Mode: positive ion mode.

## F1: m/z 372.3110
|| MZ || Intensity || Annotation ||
|| 60.044 || 10 || C2H6NO+ ||
|| 81.069 || 15 || C6H9+ ||
|| 83.088 || 6 ||  ||
|| 85.065 || 5 || C5H9O+ ||
|| 85.100 || 8 || C6H13+ ||
|| 88.039 || 14 || C3H6NO2+ ||
|| 95.086 || 13 || C7H11+ ||
|| 106.049 || 100 || C3H8NO3+ ||
|| 107.082 || 9 ||  ||
|| 109.063 || 8 ||  ||
|| 109.102 || 13 || C8H13+ ||
|| 111.079 || 11 || C7H11O+ ||
|| 111.115 || 8 || C8H15+ ||
|| 113.060 || 12 || C6H9O2+ ||
|| 119.085 || 9 || C9H11+ ||
|| 121.099 || 8 || C9H13+ ||
|| 123.042 || 11 ||  ||
|| 123.079 || 13 ||  ||
|| 123.116 || 6 || C9H15+ ||
|| 135.115 || 7 ||  ||
|| 139.075 || 9 || C8H11O2+ ||
|| 151.109 || 9 ||  ||
|| 157.101 || 11 || C12H13+ ||
|| 167.104 || 6 ||  ||
|| 173.129 || 6 ||  ||
|| 179.107 || 6 || C11H15O2+ ||
|| 189.129 || 6 ||  ||
|| 195.106 || 5 ||  ||
|| 197.081 || 7 ||  ||
|| 237.108 || 6 ||  ||
|| 249.170 || 8 ||  ||
|| 250.168 || 8 ||  ||
|| 251.182 || 7 ||  ||
|| 255.121 || 6 ||  ||
|| 354.298 || 12 || C21H40NO3+ (H2O lost) ||
|| 356.287 || 5 ||  ||
Result: The ion is C21H42NO4+. Eluted at 5.9 min.

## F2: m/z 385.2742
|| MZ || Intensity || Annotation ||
|| 95.085 || 27 || C7H11+ ||
|| 105.070 || 17 || C8H9+ ||
|| 107.086 || 25 || C8H11+ ||
|| 109.064 || 25 || C7H9O+ ||
|| 109.101 || 33 || C8H13+ ||
|| 119.084 || 27 || C9H11+ ||
|| 121.063 || 24 ||  ||
|| 121.101 || 22 || C9H13+ ||
|| 123.079 || 16 ||  ||
|| 133.100 || 21 || C10H13+ ||
|| 135.080 || 46 || C9H11O+ ||
|| 135.116 || 25 || C10H15+ ||
|| 137.096 || 15 || C9H13O+ ||
|| 145.099 || 21 || C11H13+ ||
|| 147.116 || 21 || C11H15+ ||
|| 149.132 || 17 || C11H17+ ||
|| 159.116 || 24 || C12H15+ ||
|| 161.060 || 22 || C10H9O2+ ||
|| 161.132 || 15 || C12H17+ ||
|| 173.133 || 18 || C13H17+ ||
|| 175.111 || 15 || C12H15O+ ||
|| 181.049 || 25 ||  ||
|| 185.133 || 18 ||  ||
|| 189.127 || 18 || C13H17O+ ||
|| 199.110 || 15 || C14H15O+ ||
|| 213.163 || 17 || C16H21+ ||
|| 229.160 || 21 ||  ||
|| 239.178 || 17 || C18H23+ ||
|| 255.120 || 22 ||  ||
|| 255.176 || 24 ||  ||
|| 257.189 || 21 || C18H25O+ ||
|| 271.205 || 20 || C19H27O+ ||
|| 321.258 || 19 || C24H33+ (CH2O2 + H2O lost) ||
|| 339.269 || 49 || C24H35O+ (CH2O2 lost) ||
|| 367.264 || 100 || C25H35O2+ (H2O lost) ||
|| 368.265 || 31 ||  ||
Result: The ion is C25H37O3+. Eluted at 5.9 min.

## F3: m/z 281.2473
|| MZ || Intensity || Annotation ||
|| 67.054 || 19 || C5H7+ ||
|| 69.070 || 31 || C5H9+ ||
|| 79.054 || 33 || C6H7+ ||
|| 81.070 || 72 || C6H9+ ||
|| 82.071 || 12 ||  ||
|| 83.085 || 59 || C6H11+ ||
|| 91.055 || 29 || C7H7+ ||
|| 93.069 || 45 || C7H9+ ||
|| 95.086 || 100 || C7H11+ ||
|| 97.064 || 24 || C6H9O+ ||
|| 97.101 || 28 || C7H13+ ||
|| 105.068 || 36 ||  ||
|| 107.085 || 54 || C8H11+ ||
|| 109.063 || 14 || C7H9O+ ||
|| 109.100 || 72 || C8H13+ ||
|| 111.079 || 13 || C7H11O+ ||
|| 111.116 || 16 || C8H15+ ||
|| 119.084 || 39 || C9H11+ ||
|| 121.101 || 49 || C9H13+ ||
|| 123.080 || 28 ||  ||
|| 123.116 || 38 || C9H15+ ||
|| 125.095 || 20 || C8H13O+ ||
|| 133.102 || 65 || C10H13+ ||
|| 134.107 || 11 ||  ||
|| 135.115 || 25 ||  ||
|| 137.095 || 27 || C9H13O+ ||
|| 147.117 || 33 || C11H15+ ||
|| 149.132 || 17 || C11H17+ ||
|| 151.112 || 29 || C10H15O+ ||
|| 153.131 || 11 ||  ||
|| 161.131 || 54 ||  ||
|| 163.148 || 23 || C12H19+ ||
|| 177.127 || 12 ||  ||
|| 189.161 || 15 ||  ||
|| 225.100 || 31 ||  ||
|| 245.227 || 27 || C18H29+ (2 H2O lost) ||
Result: The ion is C18H33O2+. Eluted at 6.0 min.

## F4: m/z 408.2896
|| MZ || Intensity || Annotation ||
|| 95.085 || 12 || C7H11+ ||
|| 107.085 || 14 || C8H11+ ||
|| 109.101 || 19 || C8H13+ ||
|| 121.101 || 15 || C9H13+ ||
|| 135.118 || 11 ||  ||
|| 149.131 || 9 || C11H17+ ||
|| 158.095 || 9 || C11H12N+ ||
|| 172.076 || 10 || C11H10NO+ ||
|| 176.108 || 19 || C11H14NO+ ||
|| 186.090 || 12 || C12H12NO+ ||
|| 190.086 || 93 || C11H12NO2+ ||
|| 191.090 || 10 ||  ||
|| 202.087 || 76 || C12H12NO2+ ||
|| 203.089 || 11 ||  ||
|| 204.101 || 80 || C12H14NO2+ ||
|| 205.105 || 11 ||  ||
|| 230.117 || 10 || C14H16NO2+ ||
|| 242.116 || 9 || C15H16NO2+ ||
|| 256.133 || 10 || C16H18NO2+ ||
|| 270.185 || 20 || C18H24NO+ ||
|| 272.165 || 8 || C17H22NO2+ ||
|| 280.169 || 9 || C19H22NO+ ||
|| 282.151 || 9 ||  ||
|| 284.164 || 8 || C18H22NO2+ ||
|| 298.180 || 72 || C19H24NO2+ ||
|| 299.185 || 14 ||  ||
|| 308.203 || 10 ||  ||
|| 312.195 || 21 || C20H26NO2+ (C7H12 lost) ||
|| 324.195 || 34 || C21H26NO2+ (C6H12 lost) ||
|| 325.199 || 9 ||  ||
|| 326.210 || 43 || C21H28NO2+ (C6H10 lost) ||
|| 327.216 || 14 ||  ||
|| 340.227 || 13 || C22H30NO2+ (C5H8 lost) ||
|| 352.229 || 10 ||  ||
|| 390.280 || 11 || C27H36NO+ (H2O lost) ||
|| 408.289 || 100 || precursor ||
Result: Tentative composition C27H38NO2+. Eluted at 6.1 min.

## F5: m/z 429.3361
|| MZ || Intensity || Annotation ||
|| 69.070 || 35 || C5H9+ ||
|| 83.085 || 27 || C6H11+ ||
|| 95.085 || 35 || C7H11+ ||
|| 107.085 || 42 || C8H11+ ||
|| 109.100 || 26 || C8H13+ ||
|| 119.085 || 38 || C9H11+ ||
|| 121.100 || 42 || C9H13+ ||
|| 123.079 || 24 ||  ||
|| 123.115 || 21 || C9H15+ ||
|| 131.085 || 38 || C10H11+ ||
|| 133.099 || 62 || C10H13+ ||
|| 135.115 || 32 || C10H15+ ||
|| 143.085 || 36 || C11H11+ ||
|| 145.100 || 100 || C11H13+ ||
|| 147.116 || 70 || C11H15+ ||
|| 149.131 || 30 || C11H17+ ||
|| 157.100 || 42 || C12H13+ ||
|| 159.115 || 46 || C12H15+ ||
|| 161.133 || 48 || C12H17+ ||
|| 163.110 || 21 ||  ||
|| 171.115 || 29 || C13H15+ ||
|| 173.133 || 28 || C13H17+ ||
|| 185.132 || 38 || C14H17+ ||
|| 187.147 || 27 || C14H19+ ||
|| 199.149 || 62 ||  ||
|| 201.163 || 24 || C15H21+ ||
|| 211.149 || 24 ||  ||
|| 213.164 || 73 || C16H21+ ||
|| 239.179 || 22 || C18H23+ ||
|| 241.194 || 30 ||  ||
|| 257.190 || 21 || C18H25O+ ||
|| 269.188 || 31 ||  ||
|| 283.241 || 32 ||  ||
|| 365.321 || 23 ||  ||
|| 393.313 || 29 ||  ||
|| 411.323 || 49 || C28H43O2+ (H2O lost) ||
Result: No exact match. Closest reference: Ergosterol, CC(C)C(C)C=CC(C)C1CCC2C3=CC=C4CC(O)CCC4(C)C3CCC21C ([M+H]+ 397.3465), shifted by +31.9898 (+O2). Likely C28H44O3, observed as [M+H]+. The formula is firmer than the structure. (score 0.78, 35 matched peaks). Eluted at 6.1 min.

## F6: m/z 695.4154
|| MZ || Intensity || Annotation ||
|| 95.050 || 18 || C6H7O+ ||
|| 95.085 || 15 || C7H11+ ||
|| 105.069 || 13 || C8H9+ ||
|| 107.085 || 28 || C8H11+ ||
|| 109.101 || 18 || C8H13+ ||
|| 113.059 || 37 || C6H9O2+ ||
|| 119.084 || 16 || C9H11+ ||
|| 121.101 || 30 || C9H13+ ||
|| 123.116 || 20 || C9H15+ ||
|| 127.074 || 14 || C7H11O2+ ||
|| 133.101 || 35 || C10H13+ ||
|| 135.116 || 42 || C10H15+ ||
|| 145.085 || 49 || C7H13O3+ ||
|| 151.111 || 42 || C10H15O+ ||
|| 153.127 || 24 || C10H17O+ ||
|| 161.133 || 25 || C12H17+ ||
|| 177.163 || 100 || C13H21+ ||
|| 178.168 || 14 ||  ||
|| 187.148 || 13 || C14H19+ ||
|| 189.055 || 16 || C11H9O3+ ||
|| 195.174 || 77 || C13H23O+ ||
|| 205.159 || 19 || C14H21O+ ||
|| 223.169 || 89 || C14H23O2+ ||
|| 225.091 || 27 || C15H13O2+ ||
|| 237.089 || 13 || C16H13O2+ ||
|| 243.102 || 50 || C15H15O3+ ||
|| 263.105 || 20 || C18H15O2+ ||
|| 275.106 || 14 || C19H15O2+ ||
|| 281.117 || 19 || C18H17O3+ ||
|| 291.102 || 13 || C19H15O3+ ||
|| 293.118 || 36 || C19H17O3+ ||
|| 301.121 || 14 || C21H17O2+ ||
|| 307.226 || 29 || C19H31O3+ ||
|| 319.132 || 16 || C21H19O3+ ||
|| 321.147 || 18 || C21H21O3+ ||
|| 337.145 || 15 || C21H21O4+ ||
Result: The ion is C41H59O9+. Eluted at 6.2 min.

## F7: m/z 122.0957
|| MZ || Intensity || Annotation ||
|| 77.037 || 7 || C6H5+ (C2H7N lost) ||
|| 79.054 || 19 || C6H7+ (C2H5N lost) ||
|| 80.059 || 4 ||  ||
|| 95.046 || 3 ||  ||
|| 105.044 || 14 ||  ||
|| 106.047 || 5 ||  ||
|| 106.065 || 22 || C7H8N+ (CH4 lost) ||
|| 107.073 || 28 ||  ||
|| 108.076 || 4 ||  ||
|| 120.079 || 14 ||  ||
|| 122.095 || 100 || precursor ||
Result: The ion is C8H12N+. Likely class: Pyridines and derivatives. Eluted at 6.5 min.

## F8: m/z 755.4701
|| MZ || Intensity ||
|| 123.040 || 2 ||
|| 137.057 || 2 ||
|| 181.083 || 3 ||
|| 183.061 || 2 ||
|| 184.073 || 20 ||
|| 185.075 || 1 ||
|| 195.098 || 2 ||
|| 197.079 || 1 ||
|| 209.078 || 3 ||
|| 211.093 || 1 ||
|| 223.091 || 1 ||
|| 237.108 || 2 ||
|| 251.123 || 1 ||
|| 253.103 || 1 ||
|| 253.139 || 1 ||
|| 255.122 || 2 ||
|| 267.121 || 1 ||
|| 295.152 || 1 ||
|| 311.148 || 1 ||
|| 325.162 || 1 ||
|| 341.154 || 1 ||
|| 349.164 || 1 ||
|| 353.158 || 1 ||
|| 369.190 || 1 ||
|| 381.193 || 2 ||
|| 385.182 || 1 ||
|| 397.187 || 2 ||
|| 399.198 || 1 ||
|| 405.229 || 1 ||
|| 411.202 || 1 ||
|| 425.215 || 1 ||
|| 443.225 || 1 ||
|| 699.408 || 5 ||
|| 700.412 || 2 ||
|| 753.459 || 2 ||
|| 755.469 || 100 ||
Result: No annotation. Eluted at 7.1 min.

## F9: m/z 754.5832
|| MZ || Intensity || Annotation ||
|| 97.100 || 5 || C7H13+ ||
|| 123.040 || 7 ||  ||
|| 147.119 || 5 ||  ||
|| 181.084 || 11 ||  ||
|| 184.072 || 7 ||  ||
|| 193.083 || 6 ||  ||
|| 195.097 || 5 ||  ||
|| 209.078 || 8 || C11H13O4+ ||
|| 223.094 || 5 || C12H15O4+ ||
|| 237.109 || 11 ||  ||
|| 259.243 || 19 || C19H31+ ||
|| 267.122 || 7 || C14H19O5+ ||
|| 276.269 || 100 || C19H34N+ ||
|| 277.272 || 21 ||  ||
|| 280.263 || 48 || C18H34NO+ ||
|| 281.268 || 11 ||  ||
|| 294.279 || 12 || C19H36NO+ ||
|| 376.323 || 26 || C24H42NO2+ ||
|| 377.326 || 8 ||  ||
|| 394.335 || 10 ||  ||
|| 409.214 || 5 ||  ||
|| 411.199 || 5 || C21H31O8+ ||
|| 425.212 || 5 ||  ||
|| 510.500 || 11 || C36H64N+ ||
|| 526.496 || 9 || C36H64NO+ ||
|| 527.499 || 5 || C33H67O4+ ||
|| 538.498 || 43 ||  ||
|| 539.503 || 18 ||  ||
|| 540.508 || 5 ||  ||
|| 556.510 || 35 || C37H66NO2+ ||
|| 557.512 || 12 ||  ||
|| 558.523 || 14 || C37H68NO2+ ||
|| 559.532 || 5 ||  ||
|| 574.519 || 21 || C37H68NO3+ ||
|| 575.522 || 8 ||  ||
|| 736.576 || 13 ||  ||
Result: Ion C43H80NO9+, likely [M+H]+ of C43H79NO9; structure open. Eluted at 7.4 min.

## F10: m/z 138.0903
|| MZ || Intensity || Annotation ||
|| 79.054 || 3 || C6H7+ (C2H5NO lost) ||
|| 93.070 || 8 || C7H9+ (CH3NO lost) ||
|| 94.065 || 22 || C6H8N+ (C2H4O lost) ||
|| 95.073 || 12 ||  ||
|| 96.077 || 4 ||  ||
|| 105.044 || 7 ||  ||
|| 108.080 || 11 || C7H10N+ (CH2O lost) ||
|| 110.094 || 6 ||  ||
|| 120.079 || 8 ||  ||
|| 121.087 || 47 ||  ||
|| 122.094 || 6 ||  ||
|| 123.066 || 5 ||  ||
|| 136.076 || 3 ||  ||
|| 136.113 || 5 ||  ||
|| 138.091 || 100 || precursor ||
Result: Ion C8H12NO+, likely [M+H]+ of C8H11NO; structure open. Eluted at 9.2 min.

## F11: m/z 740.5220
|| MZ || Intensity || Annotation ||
|| 81.070 || 6 || C6H9+ ||
|| 109.100 || 4 || C8H13+ ||
|| 123.041 || 9 ||  ||
|| 123.117 || 4 || C9H15+ ||
|| 137.057 || 5 ||  ||
|| 137.132 || 4 ||  ||
|| 181.082 || 4 ||  ||
|| 193.083 || 5 ||  ||
|| 195.097 || 4 ||  ||
|| 197.077 || 6 ||  ||
|| 209.078 || 5 ||  ||
|| 223.093 || 5 ||  ||
|| 237.110 || 6 || C13H17O4+ ||
|| 251.125 || 3 ||  ||
|| 253.103 || 4 ||  ||
|| 255.118 || 4 ||  ||
|| 263.236 || 10 || C18H31O+ ||
|| 267.121 || 5 || C14H19O5+ ||
|| 295.147 || 4 || C23H19+ ||
|| 306.277 || 20 || C20H36NO+ ||
|| 307.283 || 4 ||  ||
|| 308.292 || 5 || C20H38NO+ ||
|| 323.145 || 4 ||  ||
|| 329.161 || 4 ||  ||
|| 337.271 || 11 || C21H37O3+ ||
|| 351.179 || 3 ||  ||
|| 369.193 || 3 ||  ||
|| 381.184 || 6 ||  ||
|| 383.167 || 4 ||  ||
|| 425.203 || 4 ||  ||
|| 433.232 || 7 || C21H38O7P+ ||
|| 599.503 || 100 || C39H67O4+ ||
|| 600.507 || 49 ||  ||
|| 601.511 || 16 ||  ||
|| 737.611 || 12 ||  ||
|| 738.617 || 5 ||  ||
Result: Level 3: PE 36:4 | C41H74NO8P | [M+H]+. Sum composition; the individual chains are not resolved. Eluted at 9.2 min.

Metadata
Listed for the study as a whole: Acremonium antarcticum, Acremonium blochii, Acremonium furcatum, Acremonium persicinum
MS platform: impact HD
Preparation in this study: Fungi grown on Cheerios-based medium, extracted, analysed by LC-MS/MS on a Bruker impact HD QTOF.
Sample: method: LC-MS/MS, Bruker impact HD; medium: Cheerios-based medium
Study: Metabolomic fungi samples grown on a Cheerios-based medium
Keywords: Metabolomic, fungi, Microbes, Cheerios
MassIVE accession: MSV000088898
